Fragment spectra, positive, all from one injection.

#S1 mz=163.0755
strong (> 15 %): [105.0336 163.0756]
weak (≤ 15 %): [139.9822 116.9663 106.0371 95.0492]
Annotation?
Composition C10H11O2+; not identified further. Estimated probability 1.00. Retention time: 4 s.
Chance of each structure for C10H10O2 [M+H]+: Allyl benzoate, C=CCOC(=O)c1ccccc1, p=40%; Benzoylacetone, CC(=O)CC(=O)c1ccccc1, p=17%; not listed, p=43%
Fragment ions: m/z 163.0756 C10H11O2+ (precursor); m/z 105.0336 C7H5O+ (loss of C3H6O)

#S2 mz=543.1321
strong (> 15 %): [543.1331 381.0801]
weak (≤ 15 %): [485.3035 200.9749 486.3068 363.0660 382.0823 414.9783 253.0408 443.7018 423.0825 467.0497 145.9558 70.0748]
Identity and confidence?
No annotation. Retention time: 15 s.

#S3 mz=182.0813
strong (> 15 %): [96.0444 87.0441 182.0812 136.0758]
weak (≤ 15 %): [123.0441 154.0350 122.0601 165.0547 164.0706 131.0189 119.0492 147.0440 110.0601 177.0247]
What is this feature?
Composition C9H12NO3+; not identified further. Estimated probability 1.00. Retention time: 20 s.
Chance of each structure for C9H11NO3 [M+H]+: 4-(4-oxo-1-pyridinyl)butanoic acid, O=C(O)CCCn1ccc(=O)cc1, p=6%; 4-(2-oxo-1-pyridinyl)butanoic acid, O=C(O)CCCn1ccccc1=O, p=4%; O=C([O-])CCC[n+]1cccc(O)c1 (in silico), p=4%; not listed, p=86%
Fragment ions: m/z 182.0812 C9H12NO3+ (precursor); m/z 165.0547 C9H9O3+ (loss of NH3); m/z 164.0706 C9H10NO2+ (loss of H2O); m/z 147.0440 C9H7O2+ (loss of H2O + NH3); m/z 136.0758 C8H10NO+ (loss of CH2O2); m/z 123.0441 C7H7O2+ (loss of C2H5NO); m/z 122.0601 C7H8NO+ (loss of C2H4O2); m/z 119.0492 C8H7O+ (loss of CH5NO2); m/z 110.0601 C6H8NO+ (loss of C3H4O2); m/z 96.0444 C5H6NO+ (loss of C4H6O2); m/z 87.0441 C4H7O2+ (loss of C5H5NO)

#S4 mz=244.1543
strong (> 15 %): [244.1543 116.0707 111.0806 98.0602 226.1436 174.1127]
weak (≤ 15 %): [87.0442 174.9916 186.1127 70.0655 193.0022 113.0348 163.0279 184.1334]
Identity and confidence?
Composition C12H22NO4+; not identified further. Estimated probability 0.99. Retention time: 20 s.
Fragment ions: m/z 244.1543 C12H22NO4+ (precursor); m/z 226.1436 C12H20NO3+ (loss of H2O); m/z 186.1127 C9H16NO3+ (loss of C3H6O); m/z 184.1334 C10H18NO2+ (loss of C2H4O2); m/z 174.1127 C8H16NO3+ (loss of C4H6O); m/z 116.0707 C5H10NO2+; m/z 111.0806 C7H11O+; m/z 98.0602 C5H8NO+; m/z 87.0442 C4H7O2+; m/z 70.0655 C4H8N+

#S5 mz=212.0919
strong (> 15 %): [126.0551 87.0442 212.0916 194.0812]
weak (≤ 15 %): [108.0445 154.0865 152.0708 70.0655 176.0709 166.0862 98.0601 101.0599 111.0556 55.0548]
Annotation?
Ion C10H14NO4+, likely [M+H]+ of C10H13NO4; structure open. Estimated probability 0.88. Retention time: 21 s.
Chance of each structure for C10H13NO4 [M+H]+: 4-(3-hydroxy-2-methyl-4-oxo-1-pyridinyl)butanoic acid, Cc1c(O)c(=O)ccn1CCCC(=O)O, p=12%; 4-[5-hydroxy-2-(hydroxymethyl)pyridin-1-ium-1-yl]butanoate, O=C([O-])CCC[n+]1cc(O)ccc1CO, p=4%; not listed, p=84%
Fragment ions: m/z 212.0916 C10H14NO4+ (precursor); m/z 194.0812 C10H12NO3+ (loss of H2O); m/z 176.0709 C10H10NO2+ (loss of 2 H2O); m/z 166.0862 C9H12NO2+ (loss of CH2O2); m/z 154.0865 C8H12NO2+ (loss of C2H2O2); m/z 152.0708 C8H10NO2+ (loss of C2H4O2); m/z 126.0551 C6H8NO2+ (loss of C4H6O2); m/z 108.0445 C6H6NO+; m/z 87.0442 C4H7O2+; m/z 70.0655 C4H8N+

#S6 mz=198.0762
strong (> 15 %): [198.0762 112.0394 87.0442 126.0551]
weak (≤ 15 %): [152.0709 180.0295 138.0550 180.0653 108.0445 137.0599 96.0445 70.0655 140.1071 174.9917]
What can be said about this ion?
Composition C9H12NO4+; not identified further. Estimated probability 0.99. Retention time: 22 s.
Fragment ions: m/z 198.0762 C9H12NO4+ (precursor); m/z 180.0653 C9H10NO3+ (loss of H2O); m/z 152.0709 C8H10NO2+ (loss of CH2O2); m/z 138.0550 C7H8NO2+ (loss of C2H4O2); m/z 137.0599 C8H9O2+ (loss of CH3NO2); m/z 126.0551 C6H8NO2+ (loss of C3H4O2); m/z 112.0394 C5H6NO2+ (loss of C4H6O2); m/z 108.0445 C6H6NO+ (loss of C3H6O3); m/z 96.0445 C5H6NO+; m/z 87.0442 C4H7O2+; m/z 70.0655 C4H8N+

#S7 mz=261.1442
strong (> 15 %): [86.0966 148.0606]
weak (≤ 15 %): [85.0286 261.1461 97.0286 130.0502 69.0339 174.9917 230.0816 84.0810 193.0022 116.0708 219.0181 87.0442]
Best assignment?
[M+H]+ of C11H20N2O5. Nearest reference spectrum Leu-Glu, CC(C)CC(N)C(=O)NC(CCC(=O)O)C(=O)O; the fit is partial, so an isomer is as likely. Alternative with the same formula: Isoleucylglutamate (CCC(C)C(N)C(=O)NC(CCC(=O)O)C(=O)O). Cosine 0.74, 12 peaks. Retention time: 22 s.
Fragment ions: m/z 261.1461 C11H21N2O5+ (precursor); m/z 148.0606 C5H10NO4+; m/z 130.0502 C5H8NO3+; m/z 116.0708 C5H10NO2+; m/z 86.0966 C5H12N+; m/z 85.0286 C4H5O2+; m/z 84.0810 C5H10N+

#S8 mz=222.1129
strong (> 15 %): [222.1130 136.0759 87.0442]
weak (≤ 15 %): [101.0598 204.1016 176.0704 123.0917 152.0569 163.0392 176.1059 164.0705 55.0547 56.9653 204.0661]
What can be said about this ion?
Ion formula probably C12H16NO3+. Estimated probability 0.88. Retention time: 23 s.
Fragment ions: m/z 222.1130 C12H16NO3+ (precursor); m/z 204.1016 C12H14NO2+ (loss of H2O); m/z 176.0704 C10H10NO2+ (loss of C2H6O); m/z 164.0705 C9H10NO2+ (loss of C3H6O); m/z 163.0392 C9H7O3+ (loss of C3H9N); m/z 136.0759 C8H10NO+ (loss of C4H6O2); m/z 101.0598 C5H9O2+; m/z 87.0442 C4H7O2+

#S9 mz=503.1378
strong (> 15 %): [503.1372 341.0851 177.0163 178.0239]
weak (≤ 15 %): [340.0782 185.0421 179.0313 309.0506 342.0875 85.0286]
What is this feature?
Ion C19H28NaO14+, likely [M+Na]+ of C19H28O14; structure open. Estimated probability 0.99. Retention time: 23 s.
Chance of each structure for C19H28O14 [M+Na]+: COc1cc(O)cc(OC2OC(CO)C(O)C(O)C2O)c1OC1OC(CO)C(O)C(O)C1O (in silico), p=11%; COc1c(OC2OC(CO)C(O)C(O)C2O)ccc(OC2OC(CO)C(O)C(O)C2O)c1O (in silico), p=4%; COc1cc(OC2OC(CO)C(O)C(O)C2O)cc(O)c1OC1OC(CO)C(O)C(O)C1O (in silico), p=4%; not listed, p=81%
Fragment ions: m/z 503.1372 C19H28NaO14+ (precursor); m/z 341.0851 C13H18NaO9+; m/z 340.0782 C13H17NaO9+•; m/z 185.0421 C6H10NaO5+; m/z 179.0313 C7H8NaO4+; m/z 178.0239 C7H7NaO4+•; m/z 177.0163 C7H6NaO4+

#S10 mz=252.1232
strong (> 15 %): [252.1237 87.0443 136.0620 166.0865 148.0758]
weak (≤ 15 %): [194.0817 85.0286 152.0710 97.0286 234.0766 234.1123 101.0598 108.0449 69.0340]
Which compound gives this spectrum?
Composition C13H18NO4+; not identified further. Estimated probability 0.99. Retention time: 23 s.
Fragment ions: m/z 252.1237 C13H18NO4+ (precursor); m/z 234.1123 C13H16NO3+ (loss of H2O); m/z 194.0817 C10H12NO3+ (loss of C3H6O); m/z 166.0865 C9H12NO2+ (loss of C4H6O2); m/z 152.0710 C8H10NO2+; m/z 148.0758 C9H10NO+; m/z 108.0449 C6H6NO+; m/z 101.0598 C5H9O2+; m/z 97.0286 C5H5O2+; m/z 87.0443 C4H7O2+; m/z 85.0286 C4H5O2+; m/z 69.0340 C4H5O+

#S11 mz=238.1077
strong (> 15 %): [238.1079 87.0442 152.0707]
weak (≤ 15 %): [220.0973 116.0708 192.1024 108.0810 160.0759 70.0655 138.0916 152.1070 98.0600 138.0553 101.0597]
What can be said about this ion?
Ion C12H16NO4+, likely [M+H]+ of C12H15NO4; structure open. Estimated probability 0.85. Retention time: 24 s.
Fragment ions: m/z 238.1079 C12H16NO4+ (precursor); m/z 220.0973 C12H14NO3+ (loss of H2O); m/z 192.1024 C11H14NO2+ (loss of CH2O2); m/z 160.0759 C10H10NO+ (loss of C2H6O3); m/z 152.1070 C9H14NO+ (loss of C3H2O3); m/z 152.0707 C8H10NO2+ (loss of C4H6O2); m/z 138.0916 C8H12NO+; m/z 138.0553 C7H8NO2+; m/z 116.0708 C5H10NO2+; m/z 108.0810 C7H10N+; m/z 101.0597 C5H9O2+; m/z 98.0600 C5H8NO+; m/z 87.0442 C4H7O2+; m/z 70.0655 C4H8N+

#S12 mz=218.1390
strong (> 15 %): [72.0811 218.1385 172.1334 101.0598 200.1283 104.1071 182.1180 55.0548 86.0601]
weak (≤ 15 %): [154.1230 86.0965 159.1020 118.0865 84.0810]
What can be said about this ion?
Composition C10H20NO4+; not identified further. Likely class: Carboxylic acids and derivatives. Estimated probability 1.00. Retention time: 25 s.
Fragment ions: m/z 218.1385 C10H20NO4+ (precursor); m/z 200.1283 C10H18NO3+ (loss of H2O); m/z 182.1180 C10H16NO2+ (loss of 2 H2O); m/z 172.1334 C9H18NO2+ (loss of CH2O2); m/z 159.1020 C8H15O3+ (loss of C2H5NO); m/z 154.1230 C9H16NO+ (loss of CH2O2 + H2O); m/z 118.0865 C5H12NO2+; m/z 104.1071 C5H14NO+; m/z 101.0598 C5H9O2+; m/z 86.0965 C5H12N+; m/z 86.0601 C4H8NO+; m/z 84.0810 C5H10N+; m/z 72.0811 C4H10N+; m/z 55.0548 C4H7+

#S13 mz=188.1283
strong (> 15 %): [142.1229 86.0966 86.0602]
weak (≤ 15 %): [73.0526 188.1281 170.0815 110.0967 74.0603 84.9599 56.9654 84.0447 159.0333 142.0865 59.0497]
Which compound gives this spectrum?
Composition C9H18NO3+; not identified further. Estimated probability 0.99. Retention time: 26 s.
Chance of each structure for C9H19NO4 [M+H-H2O]+: CC(C)CC(NC(C)C(O)O)C(=O)O, p=15%; CCC(C)C(NC(C)C(O)O)C(=O)O, p=3%; not listed, p=82%
Fragment ions: m/z 188.1281 C9H18NO3+ (precursor); m/z 142.1229 C8H16NO+ (loss of CH2O2); m/z 142.0865 C7H12NO2+ (loss of C2H6O); m/z 110.0967 C7H12N+ (loss of C2H6O3); m/z 86.0966 C5H12N+; m/z 86.0602 C4H8NO+; m/z 84.0447 C4H6NO+; m/z 74.0603 C3H8NO+; m/z 59.0497 C3H7O+

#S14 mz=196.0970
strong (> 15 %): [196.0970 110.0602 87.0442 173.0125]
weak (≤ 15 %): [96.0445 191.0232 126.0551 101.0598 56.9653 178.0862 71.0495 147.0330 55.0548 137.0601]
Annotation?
Composition C10H14NO3+; not identified further. Estimated probability 1.00. Retention time: 26 s.
Fragment ions: m/z 196.0970 C10H14NO3+ (precursor); m/z 178.0862 C10H12NO2+ (loss of H2O); m/z 137.0601 C8H9O2+ (loss of C2H5NO); m/z 126.0551 C6H8NO2+ (loss of C4H6O); m/z 110.0602 C6H8NO+ (loss of C4H6O2); m/z 101.0598 C5H9O2+ (loss of C5H5NO); m/z 96.0445 C5H6NO+; m/z 87.0442 C4H7O2+; m/z 71.0495 C4H7O+; m/z 55.0548 C4H7+

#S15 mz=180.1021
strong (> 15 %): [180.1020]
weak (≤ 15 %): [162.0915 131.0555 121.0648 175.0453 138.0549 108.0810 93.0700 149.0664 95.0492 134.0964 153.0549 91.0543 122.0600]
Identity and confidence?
Composition C10H14NO2+; not identified further. Estimated probability 0.98. Retention time: 27 s.
Fragment ions: m/z 180.1020 C10H14NO2+ (precursor); m/z 162.0915 C10H12NO+ (loss of H2O); m/z 138.0549 C7H8NO2+ (loss of C3H6); m/z 134.0964 C9H12N+ (loss of CH2O2); m/z 122.0600 C7H8NO+ (loss of C3H6O); m/z 121.0648 C8H9O+ (loss of C2H5NO); m/z 108.0810 C7H10N+ (loss of C3H4O2); m/z 95.0492 C6H7O+ (loss of C4H7NO); m/z 93.0700 C7H9+ (loss of C3H5NO2); m/z 91.0543 C7H7+ (loss of C3H7NO2)

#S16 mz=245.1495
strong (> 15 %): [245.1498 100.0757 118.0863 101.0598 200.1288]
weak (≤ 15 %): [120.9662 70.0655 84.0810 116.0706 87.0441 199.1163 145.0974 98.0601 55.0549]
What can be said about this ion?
Composition C11H21N2O4+; not identified further. Estimated probability 1.00. Retention time: 28 s.
Fragment ions: m/z 245.1498 C11H21N2O4+ (precursor); m/z 200.1288 C10H18NO3+ (loss of CH3NO); m/z 145.0974 C6H13N2O2+; m/z 118.0863 C5H12NO2+; m/z 116.0706 C5H10NO2+; m/z 101.0598 C5H9O2+; m/z 100.0757 C5H10NO+; m/z 98.0601 C5H8NO+; m/z 87.0441 C4H7O2+; m/z 84.0810 C5H10N+; m/z 70.0655 C4H8N+; m/z 55.0549 C4H7+

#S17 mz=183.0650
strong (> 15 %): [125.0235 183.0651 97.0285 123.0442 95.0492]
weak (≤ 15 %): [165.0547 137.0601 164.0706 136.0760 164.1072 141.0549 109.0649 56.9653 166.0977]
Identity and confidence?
Ion C9H11O4+, likely [M+H]+ of C9H10O4; structure open. Estimated probability 0.96. Retention time: 28 s.
Fragment ions: m/z 183.0651 C9H11O4+ (precursor); m/z 165.0547 C9H9O3+ (loss of H2O); m/z 141.0549 C7H9O3+ (loss of C2H2O); m/z 137.0601 C8H9O2+ (loss of CH2O2); m/z 125.0235 C6H5O3+ (loss of C3H6O); m/z 123.0442 C7H7O2+ (loss of C2H4O2); m/z 109.0649 C7H9O+ (loss of C2H2O3); m/z 97.0285 C5H5O2+ (loss of C4H6O2); m/z 95.0492 C6H7O+ (loss of C3H4O3)

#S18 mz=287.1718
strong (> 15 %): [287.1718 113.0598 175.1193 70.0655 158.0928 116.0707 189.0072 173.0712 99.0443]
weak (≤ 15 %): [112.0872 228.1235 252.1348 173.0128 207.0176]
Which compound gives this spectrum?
Ion C12H23N4O4+, likely [M+H]+ of C12H22N4O4; structure open. Likely class: Carboxylic acids and derivatives. Estimated probability 0.95. Retention time: 29 s.
Chance of each structure for C12H22N4O4 [M+H]+: CC(=O)CCCC(=O)NC(CCCNC(=N)N)C(=O)O (in silico), p=13%; CCC(=O)CCC(=O)NC(CCCNC(=N)N)C(=O)O (in silico), p=3%; not listed, p=84%
Fragment ions: m/z 287.1718 C12H23N4O4+ (precursor); m/z 252.1348 C12H18N3O3+ (loss of H2O + NH3); m/z 228.1235 C11H18NO4+ (loss of CH5N3); m/z 175.1193 C6H15N4O2+; m/z 173.0712 C10H9N2O+; m/z 158.0928 C6H12N3O2+; m/z 116.0707 C5H10NO2+; m/z 113.0598 C6H9O2+; m/z 112.0872 C5H10N3+; m/z 99.0443 C5H7O2+; m/z 70.0655 C4H8N+

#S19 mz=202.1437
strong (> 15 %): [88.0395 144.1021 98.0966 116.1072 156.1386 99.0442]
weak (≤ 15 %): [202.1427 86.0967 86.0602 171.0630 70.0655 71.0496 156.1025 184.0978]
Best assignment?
Ion C10H20NO3+, likely [M+H]+ of C10H19NO3; structure open. Likely class: Carboxylic acids and derivatives. Estimated probability 0.94. Retention time: 29 s.
Chance of each structure for C10H19NO3 [M+H]+: CCC(C)C(NCCC(C)=O)C(=O)O (in silico), p=5%; CC(=O)CC(C)NC(C(=O)O)C(C)C, p=5%; CC(=O)CCNC(CC(C)C)C(=O)O (in silico), p=4%; not listed, p=86%
Fragment ions: m/z 202.1427 C10H20NO3+ (precursor); m/z 156.1386 C9H18NO+ (loss of CH2O2); m/z 156.1025 C8H14NO2+ (loss of C2H6O); m/z 144.1021 C7H14NO2+ (loss of C3H6O); m/z 116.1072 C6H14NO+ (loss of C4H6O2); m/z 99.0442 C5H7O2+; m/z 98.0966 C6H12N+; m/z 88.0395 C3H6NO2+; m/z 86.0967 C5H12N+; m/z 86.0602 C4H8NO+; m/z 71.0496 C4H7O+; m/z 70.0655 C4H8N+

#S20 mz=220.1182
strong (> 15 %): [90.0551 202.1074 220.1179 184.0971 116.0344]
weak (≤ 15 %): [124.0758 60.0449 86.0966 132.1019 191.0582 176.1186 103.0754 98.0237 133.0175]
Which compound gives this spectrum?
Level 3: C9H17NO5 | [M+H]+ | pantothenic acid or isomer | CC(C)(CO)C(O)C(=O)NCCC(=O)O. Retention time: 33 s.
Fragment ions: m/z 220.1179 C9H18NO5+ (precursor); m/z 202.1074 C9H16NO4+ (loss of H2O); m/z 184.0971 C9H14NO3+ (loss of 2 H2O); m/z 124.0758 C7H10NO+ (loss of C2H8O4); m/z 116.0344 C4H6NO3+; m/z 103.0754 C5H11O2+; m/z 98.0237 C4H4NO2+; m/z 90.0551 C3H8NO2+; m/z 86.0966 C5H12N+

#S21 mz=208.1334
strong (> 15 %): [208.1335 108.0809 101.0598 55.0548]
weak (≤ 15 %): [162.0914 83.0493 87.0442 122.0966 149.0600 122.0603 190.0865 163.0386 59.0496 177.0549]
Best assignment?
Composition C12H18NO2+; not identified further. Estimated probability 0.99. Retention time: 33 s.
Fragment ions: m/z 208.1335 C12H18NO2+ (precursor); m/z 162.0914 C10H12NO+ (loss of C2H6O); m/z 149.0600 C9H9O2+ (loss of C3H9N); m/z 122.0966 C8H12N+ (loss of C4H6O2); m/z 122.0603 C7H8NO+ (loss of C5H10O); m/z 108.0809 C7H10N+; m/z 101.0598 C5H9O2+; m/z 87.0442 C4H7O2+; m/z 83.0493 C5H7O+; m/z 55.0548 C4H7+

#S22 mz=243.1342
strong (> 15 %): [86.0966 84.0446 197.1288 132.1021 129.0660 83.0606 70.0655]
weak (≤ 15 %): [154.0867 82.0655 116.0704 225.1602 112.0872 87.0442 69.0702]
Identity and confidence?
Composition C11H19N2O4+; not identified further. Estimated probability 1.00. Retention time: 34 s.
Fragment ions: m/z 197.1288 C10H17N2O2+ (loss of CH2O2); m/z 154.0867 C8H12NO2+ (loss of C3H7NO2); m/z 132.1021 C6H14NO2+; m/z 129.0660 C5H9N2O2+; m/z 116.0704 C5H10NO2+; m/z 87.0442 C4H7O2+; m/z 86.0966 C5H12N+; m/z 84.0446 C4H6NO+; m/z 83.0606 C4H7N2+; m/z 82.0655 C5H8N+; m/z 70.0655 C4H8N+; m/z 69.0702 C5H9+

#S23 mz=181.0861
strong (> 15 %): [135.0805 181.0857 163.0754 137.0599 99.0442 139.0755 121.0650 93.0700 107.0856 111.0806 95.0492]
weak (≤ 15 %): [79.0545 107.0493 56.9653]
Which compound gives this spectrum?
Composition C10H13O3+; not identified further. Estimated probability 1.00. Retention time: 35 s.
Fragment ions: m/z 181.0857 C10H13O3+ (precursor); m/z 163.0754 C10H11O2+ (loss of H2O); m/z 139.0755 C8H11O2+ (loss of C2H2O); m/z 137.0599 C8H9O2+ (loss of C2H4O); m/z 135.0805 C9H11O+ (loss of CH2O2); m/z 121.0650 C8H9O+ (loss of C2H4O2); m/z 111.0806 C7H11O+ (loss of C3H2O2); m/z 107.0856 C8H11+ (loss of C2H2O3); m/z 107.0493 C7H7O+ (loss of C3H6O2); m/z 99.0442 C5H7O2+ (loss of C5H6O); m/z 95.0492 C6H7O+ (loss of C4H6O2); m/z 93.0700 C7H9+ (loss of C3H4O3); m/z 79.0545 C6H7+

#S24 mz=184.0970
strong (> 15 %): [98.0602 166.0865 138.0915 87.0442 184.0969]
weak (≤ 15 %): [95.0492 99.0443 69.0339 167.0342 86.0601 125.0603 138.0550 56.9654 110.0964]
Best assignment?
Composition C9H14NO3+; not identified further. Estimated probability 0.99. Retention time: 36 s.
Fragment ions: m/z 184.0969 C9H14NO3+ (precursor); m/z 166.0865 C9H12NO2+ (loss of H2O); m/z 138.0915 C8H12NO+ (loss of CH2O2); m/z 138.0550 C7H8NO2+ (loss of C2H6O); m/z 125.0603 C7H9O2+ (loss of C2H5NO); m/z 99.0443 C5H7O2+ (loss of C4H7NO); m/z 98.0602 C5H8NO+ (loss of C4H6O2); m/z 95.0492 C6H7O+ (loss of C3H7NO2); m/z 87.0442 C4H7O2+ (loss of C5H7NO); m/z 86.0601 C4H8NO+ (loss of C5H6O2); m/z 69.0339 C4H5O+

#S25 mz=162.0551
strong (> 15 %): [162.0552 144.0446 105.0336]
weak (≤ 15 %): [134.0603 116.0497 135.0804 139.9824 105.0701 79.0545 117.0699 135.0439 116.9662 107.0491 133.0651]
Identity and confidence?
Composition C9H8NO2+; not identified further. Estimated probability 1.00. Retention time: 37 s.
Fragment ions: m/z 162.0552 C9H8NO2+ (precursor); m/z 144.0446 C9H6NO+ (loss of H2O); m/z 135.0439 C8H7O2+ (loss of HCN); m/z 134.0603 C8H8NO+ (loss of CO); m/z 116.0497 C8H6N+ (loss of CH2O2); m/z 107.0491 C7H7O+ (loss of C2HNO); m/z 105.0336 C7H5O+ (loss of C2H3NO); m/z 79.0545 C6H7+ (loss of C3HNO2)

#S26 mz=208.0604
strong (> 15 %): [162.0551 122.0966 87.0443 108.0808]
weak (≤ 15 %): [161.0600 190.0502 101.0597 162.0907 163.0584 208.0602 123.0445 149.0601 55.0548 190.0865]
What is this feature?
Ion C10H10NO4+, likely [M+H]+ of C10H9NO4; structure open. Estimated probability 0.95. Retention time: 38 s.
Chance of each structure for C10H9NO4 [M+H]+: 2-(5,6-dihydroxy-1H-indol-3-yl)acetic acid, O=C(O)Cc1c[nH]c2cc(O)c(O)cc12, p=4%; JS-1, O=C(O)C1Cc2cc(O)c(O)cc2C=N1, p=3%; 6,7-dihydro-5H-[1,3]dioxolo[4,5-f]indole-6-carboxylic acid, O=C(O)C1Cc2cc3c(cc2N1)OCO3, p=3%; not listed, p=90%
Fragment ions: m/z 208.0602 C10H10NO4+ (precursor); m/z 190.0502 C10H8NO3+ (loss of H2O); m/z 162.0551 C9H8NO2+ (loss of CH2O2); m/z 108.0808 C7H10N+ (loss of C3O4); m/z 87.0443 C4H7O2+

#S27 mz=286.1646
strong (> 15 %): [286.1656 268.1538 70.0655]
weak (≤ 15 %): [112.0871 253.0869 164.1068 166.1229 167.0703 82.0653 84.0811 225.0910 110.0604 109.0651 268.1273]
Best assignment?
Ion formula probably C14H24NO5+. Estimated probability 0.57. Retention time: 40 s.
Fragment ions: m/z 286.1656 C14H24NO5+ (precursor); m/z 268.1538 C14H22NO4+ (loss of H2O); m/z 167.0703 C9H11O3+; m/z 166.1229 C10H16NO+; m/z 164.1068 C10H14NO+; m/z 110.0604 C6H8NO+; m/z 109.0651 C7H9O+; m/z 84.0811 C5H10N+; m/z 82.0653 C5H8N+; m/z 70.0655 C4H8N+

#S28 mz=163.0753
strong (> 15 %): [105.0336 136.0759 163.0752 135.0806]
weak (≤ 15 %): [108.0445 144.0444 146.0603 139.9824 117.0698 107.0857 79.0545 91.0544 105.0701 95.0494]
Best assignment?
Composition C10H11O2+; not identified further. Estimated probability 0.95. Retention time: 43 s.
Chance of each structure for C10H10O2 [M+H]+: Benzoylacetone, CC(=O)CC(=O)c1ccccc1, p=14%; Allyl benzoate, C=CCOC(=O)c1ccccc1, p=3%; not listed, p=83%
Fragment ions: m/z 163.0752 C10H11O2+ (precursor); m/z 135.0806 C9H11O+ (loss of CO); m/z 117.0698 C9H9+ (loss of CH2O2); m/z 107.0857 C8H11+ (loss of C2O2); m/z 105.0701 C8H9+ (loss of C2H2O2); m/z 105.0336 C7H5O+ (loss of C3H6O); m/z 95.0494 C6H7O+ (loss of C4H4O); m/z 91.0544 C7H7+ (loss of C3H4O2); m/z 79.0545 C6H7+ (loss of C4H4O2)

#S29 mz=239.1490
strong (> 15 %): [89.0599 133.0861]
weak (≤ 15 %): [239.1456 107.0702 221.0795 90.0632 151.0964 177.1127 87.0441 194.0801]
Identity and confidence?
Composition C10H23O6+; not identified further. Likely class: Organooxygen compounds. May be an in-source fragment. Estimated probability 1.00. Retention time: 46 s.
Fragment ions: m/z 133.0861 C6H13O3+; m/z 89.0599 C4H9O2+

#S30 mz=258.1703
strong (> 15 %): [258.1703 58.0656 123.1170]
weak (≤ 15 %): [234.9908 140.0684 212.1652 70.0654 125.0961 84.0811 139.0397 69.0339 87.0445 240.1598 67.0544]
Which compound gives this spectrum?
Composition C13H24NO4+; not identified further. Estimated probability 0.99. Retention time: 46 s.
Chance of each structure for C13H23NO4 [M+H]+: 4-oxo-4-(2,2,6,6-tetramethylpiperidin-4-yl)oxybutanoic acid, CC1(C)CC(OC(=O)CCC(=O)O)CC(C)(C)N1, p=29%; not listed, p=71%
Fragment ions: m/z 258.1703 C13H24NO4+ (precursor); m/z 240.1598 C13H22NO3+ (loss of H2O); m/z 212.1652 C12H22NO2+ (loss of CH2O2); m/z 139.0397 C7H7O3+; m/z 125.0961 C8H13O+; m/z 123.1170 C9H15+; m/z 87.0445 C4H7O2+; m/z 84.0811 C5H10N+; m/z 70.0654 C4H8N+; m/z 69.0339 C4H5O+; m/z 67.0544 C5H7+; m/z 58.0656 C3H8N+

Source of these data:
Source: Homo sapiens
MS platform: Q Exactive
Preparation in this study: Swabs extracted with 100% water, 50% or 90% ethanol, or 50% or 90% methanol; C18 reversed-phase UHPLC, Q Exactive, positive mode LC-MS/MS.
Swab type: S2
Material: feces
Method: C18 RP-UHPLC Q Exactive positive
Extract: 50% ethanol
Title: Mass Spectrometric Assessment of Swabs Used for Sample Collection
Keywords: Swab, metabolomics, GNPS, feces
